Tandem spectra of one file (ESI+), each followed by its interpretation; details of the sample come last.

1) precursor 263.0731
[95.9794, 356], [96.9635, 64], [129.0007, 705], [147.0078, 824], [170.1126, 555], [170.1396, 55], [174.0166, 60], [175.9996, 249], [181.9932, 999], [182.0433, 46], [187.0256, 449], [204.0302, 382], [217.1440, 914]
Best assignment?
No confident match or formula. tR 3.1 min.

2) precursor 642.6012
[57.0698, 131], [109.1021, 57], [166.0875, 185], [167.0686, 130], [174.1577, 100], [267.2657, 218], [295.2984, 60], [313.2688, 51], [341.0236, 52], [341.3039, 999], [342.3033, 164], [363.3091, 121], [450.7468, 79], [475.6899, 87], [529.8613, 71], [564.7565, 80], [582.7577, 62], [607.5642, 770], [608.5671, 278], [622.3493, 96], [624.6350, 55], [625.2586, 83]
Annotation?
diacylglycerol; DG 18:0_18:0; C39H76O5; [M+NH4]+. tR 18.7 min.
Peaks:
607.5642 = C39H75O4+ (loss of H2O + NH3)
363.3091 = C20H43O5+
341.3039 = C21H41O3+
295.2984 = C20H39O+
109.1021 = C8H13+
57.0698 = C4H9+

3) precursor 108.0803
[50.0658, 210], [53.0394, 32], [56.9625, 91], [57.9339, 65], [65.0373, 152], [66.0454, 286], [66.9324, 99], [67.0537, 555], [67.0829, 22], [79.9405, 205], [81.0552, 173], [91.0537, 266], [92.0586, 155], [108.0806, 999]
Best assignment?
The ion is C7H10N+. (p = 0.92). tR 6.5 min.
Peaks:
108.0806 = C7H10N+ (precursor)
91.0537 = C7H7+ (loss of NH3)
67.0537 = C5H7+ (loss of C2H3N)
65.0373 = C5H5+ (loss of C2H5N)
53.0394 = C4H5+ (loss of C3H5N)

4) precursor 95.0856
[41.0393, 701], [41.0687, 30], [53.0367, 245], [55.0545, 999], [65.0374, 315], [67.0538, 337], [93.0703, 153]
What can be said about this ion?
The ion is C7H11+. (p = 1.00). tR 11.7 min.
Peaks:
67.0538 = C5H7+ (loss of C2H4)
65.0374 = C5H5+ (loss of C2H6)
55.0545 = C4H7+ (loss of C3H4)
41.0393 = C3H5+ (loss of C4H6)

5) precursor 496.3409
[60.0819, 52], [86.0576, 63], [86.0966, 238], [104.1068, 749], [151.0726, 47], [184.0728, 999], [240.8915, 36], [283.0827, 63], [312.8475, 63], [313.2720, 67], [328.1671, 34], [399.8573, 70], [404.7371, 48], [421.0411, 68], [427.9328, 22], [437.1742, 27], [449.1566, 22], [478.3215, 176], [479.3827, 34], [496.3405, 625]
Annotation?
LPC 16:0, C24H50NO7P, [M+H]+; lysophosphatidylcholine by its class-specific fragments. Branching and the place of the chain on the backbone are not determined. tR 13.1 min.
Peaks:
496.3405 = C24H51NO7P+ (precursor)
313.2720 = C19H37O3+
184.0728 = C5H15NO4P+
104.1068 = C5H14NO+
86.0966 = C5H12N+
60.0819 = C3H10N+

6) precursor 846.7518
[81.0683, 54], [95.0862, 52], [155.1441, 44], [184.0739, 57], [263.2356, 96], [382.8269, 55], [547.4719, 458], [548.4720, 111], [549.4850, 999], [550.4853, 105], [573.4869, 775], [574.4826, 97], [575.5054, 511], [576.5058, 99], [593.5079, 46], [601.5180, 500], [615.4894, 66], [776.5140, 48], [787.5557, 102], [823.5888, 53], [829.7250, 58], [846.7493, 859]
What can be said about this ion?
Level 3: TG 50:3 | C53H96O6 | [M+NH4]+. Only the total of carbons and double bonds is known. tR 15.6 min.
Peaks:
846.7493 = C53H100NO6+ (precursor)
829.7250 = C53H97O6+ (loss of NH3)
601.5180 = C39H69O4+
575.5054 = C37H67O4+
574.4826 = C36H64NO4+
573.4869 = C37H65O4+
550.4853 = C34H64NO4+
549.4850 = C35H65O4+
547.4719 = C35H63O4+
263.2356 = C18H31O+
95.0862 = C7H11+

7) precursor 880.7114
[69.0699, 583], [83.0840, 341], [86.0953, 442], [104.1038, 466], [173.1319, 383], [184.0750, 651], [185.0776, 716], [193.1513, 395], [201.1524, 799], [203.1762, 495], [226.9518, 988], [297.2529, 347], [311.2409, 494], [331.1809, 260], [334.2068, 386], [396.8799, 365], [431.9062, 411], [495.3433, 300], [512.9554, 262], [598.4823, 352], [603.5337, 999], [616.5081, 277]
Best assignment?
Lipid: PC O-44:4 (C52H98NO7P, [M+H]+). Sum composition; the individual chains are not resolved. tR 18.0 min.
Peaks:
616.5081 = C35H71NO5P+
603.5337 = C39H71O4+
598.4823 = C31H69NO7P+
495.3433 = C25H52O7P+
201.1524 = C14H19N+•
184.0750 = C12H10NO+
173.1319 = C13H17+
86.0953 = C5H12N+
69.0699 = C5H9+

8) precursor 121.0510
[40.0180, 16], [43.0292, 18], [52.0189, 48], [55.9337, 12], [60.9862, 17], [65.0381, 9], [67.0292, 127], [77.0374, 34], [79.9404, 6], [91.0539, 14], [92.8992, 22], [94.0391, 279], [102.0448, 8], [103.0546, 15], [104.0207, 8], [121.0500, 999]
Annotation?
Level 2: Purine | C5H4N4 | [M+H]+ | c1ncc2nc[nH]c2n1. Compound class: Imidazopyrimidines. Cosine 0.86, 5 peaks. tR 1.9 min.
Peaks:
121.0500 = C5H5N4+ (precursor)
94.0391 = C4H4N3+ (loss of HCN)
67.0292 = C3H3N2+ (loss of C2H2N2)
52.0189 = C3H2N+ (loss of C2H3N3)
40.0180 = C2H2N+ (loss of C3H3N3)

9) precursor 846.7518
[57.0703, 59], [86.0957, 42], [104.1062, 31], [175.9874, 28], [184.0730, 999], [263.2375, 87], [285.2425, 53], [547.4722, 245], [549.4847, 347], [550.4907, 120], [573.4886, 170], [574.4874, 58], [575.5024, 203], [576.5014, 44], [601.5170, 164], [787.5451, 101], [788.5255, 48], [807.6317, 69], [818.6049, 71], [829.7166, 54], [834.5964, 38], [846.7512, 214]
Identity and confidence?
[M+NH4]+ of TG 50:3, C53H96O6 (rule-based lipid annotation). Only the total of carbons and double bonds is known. tR 15.1 min.
Peaks:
846.7512 = C53H100NO6+ (precursor)
601.5170 = C39H69O4+
576.5014 = C36H66NO4+
575.5024 = C37H67O4+
573.4886 = C37H65O4+
549.4847 = C35H65O4+
547.4722 = C35H63O4+
285.2425 = C17H33O3+
263.2375 = C18H31O+
57.0703 = C4H9+

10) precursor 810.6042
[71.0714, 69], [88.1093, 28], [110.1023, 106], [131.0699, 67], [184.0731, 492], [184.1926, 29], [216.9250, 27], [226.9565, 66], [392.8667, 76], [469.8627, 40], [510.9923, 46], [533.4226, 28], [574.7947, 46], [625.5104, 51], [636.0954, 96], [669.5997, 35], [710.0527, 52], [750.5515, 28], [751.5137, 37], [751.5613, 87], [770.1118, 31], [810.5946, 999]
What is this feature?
Level 3: PC 38:4 | C46H84NO8P | [M+H]+. tR 17.5 min.
Peaks:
810.5946 = C46H85NO8P+ (precursor)
751.5613 = C44H80O7P+ (loss of C2H5NO)
625.5104 = C40H67NO4+•
533.4226 = C33H57O5+
184.0731 = C5H15NO4P+
131.0699 = C6H11O3+

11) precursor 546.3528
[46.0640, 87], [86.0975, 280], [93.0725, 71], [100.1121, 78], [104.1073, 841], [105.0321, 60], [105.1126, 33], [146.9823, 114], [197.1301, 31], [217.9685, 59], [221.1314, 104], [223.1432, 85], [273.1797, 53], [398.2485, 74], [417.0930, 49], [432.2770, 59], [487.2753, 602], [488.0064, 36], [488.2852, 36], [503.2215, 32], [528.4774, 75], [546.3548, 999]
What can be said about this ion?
Level 3: C26H54NO7P | [M+Na]+ | LPC 18:0 or isomer. The spectrum gives chain length, not branching or attachment site. Class: lysophosphatidylcholine. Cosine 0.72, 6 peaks. tR 12.7 min.
Peaks:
546.3548 = C26H54NNaO7P+ (precursor)
487.2753 = C23H45NaO7P+ (loss of C3H9N)
146.9823 = C2H5NaO4P+
104.1073 = C5H14NO+
86.0975 = C5H12N+

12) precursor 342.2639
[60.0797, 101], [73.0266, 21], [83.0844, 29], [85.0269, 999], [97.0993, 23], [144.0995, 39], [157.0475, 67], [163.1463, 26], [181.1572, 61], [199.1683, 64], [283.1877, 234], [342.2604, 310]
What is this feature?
CAR 12:1, C19H35NO4, [M+H]+; acylcarnitine by its class-specific fragments. The chain is known only by its carbons and double bonds. tR 9.0 min.
Peaks:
342.2604 = C19H36NO4+ (precursor)
199.1683 = C12H23O2+
181.1572 = C12H21O+
60.0797 = C3H10N+

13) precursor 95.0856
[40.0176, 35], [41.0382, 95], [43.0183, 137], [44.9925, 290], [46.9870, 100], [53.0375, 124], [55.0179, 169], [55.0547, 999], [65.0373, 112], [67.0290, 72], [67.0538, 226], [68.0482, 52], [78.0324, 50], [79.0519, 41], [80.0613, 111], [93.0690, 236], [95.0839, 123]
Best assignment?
The ion is C7H11+. (p = 0.92). tR 9.3 min.
Peaks:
67.0538 = C5H7+ (loss of C2H4)
65.0373 = C5H5+ (loss of C2H6)
55.0547 = C4H7+ (loss of C3H4)
53.0375 = C4H5+ (loss of C3H6)
41.0382 = C3H5+ (loss of C4H6)

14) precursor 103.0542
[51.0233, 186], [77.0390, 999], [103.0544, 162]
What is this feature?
The ion is C8H7+. Class: Benzene and substituted derivatives. (p = 1.00). tR 3.8 min.
Peaks:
103.0544 = C8H7+ (precursor)
77.0390 = C6H5+ (loss of C2H2)
51.0233 = C4H3+ (loss of C4H4)

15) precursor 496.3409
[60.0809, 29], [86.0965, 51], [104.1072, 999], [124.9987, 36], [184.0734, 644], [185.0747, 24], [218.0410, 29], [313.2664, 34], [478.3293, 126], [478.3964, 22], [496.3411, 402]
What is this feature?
lysophosphatidylcholine; LPC 16:0; C24H50NO7P; [M+H]+. tR 11.8 min.
Peaks:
496.3411 = C24H51NO7P+ (precursor)
478.3293 = C24H49NO6P+ (loss of H2O)
184.0734 = C5H15NO4P+
104.1072 = C5H14NO+
86.0965 = C5H12N+

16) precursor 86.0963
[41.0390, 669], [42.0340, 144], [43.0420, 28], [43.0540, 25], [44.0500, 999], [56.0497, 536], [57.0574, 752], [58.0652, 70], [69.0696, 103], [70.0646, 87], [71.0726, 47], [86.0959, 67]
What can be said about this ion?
The ion is C5H12N+. Possibly formed in the source. (p = 1.00). tR 1.9 min.
Peaks:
86.0959 = C5H12N+ (precursor)
70.0646 = C4H8N+ (loss of CH4)
69.0696 = C5H9+ (loss of NH3)
58.0652 = C3H8N+ (loss of C2H4)
56.0497 = C3H6N+ (loss of C2H6)
44.0500 = C2H6N+ (loss of C3H6)
42.0340 = C2H4N+ (loss of C3H8)
41.0390 = C3H5+ (loss of C2H7N)

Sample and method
Sample origin: Homo sapiens
Mass spectrometer: 6545 Q-TOF LC/MS
Dose: 5 uL injection
Method: reversed-phase LC
Study: Metabolomics Workbench ST001753 - GNPS Modifying Chromatography Conditions for Improved Unknown Feature Identification in Untargeted Metabolomics
MassIVE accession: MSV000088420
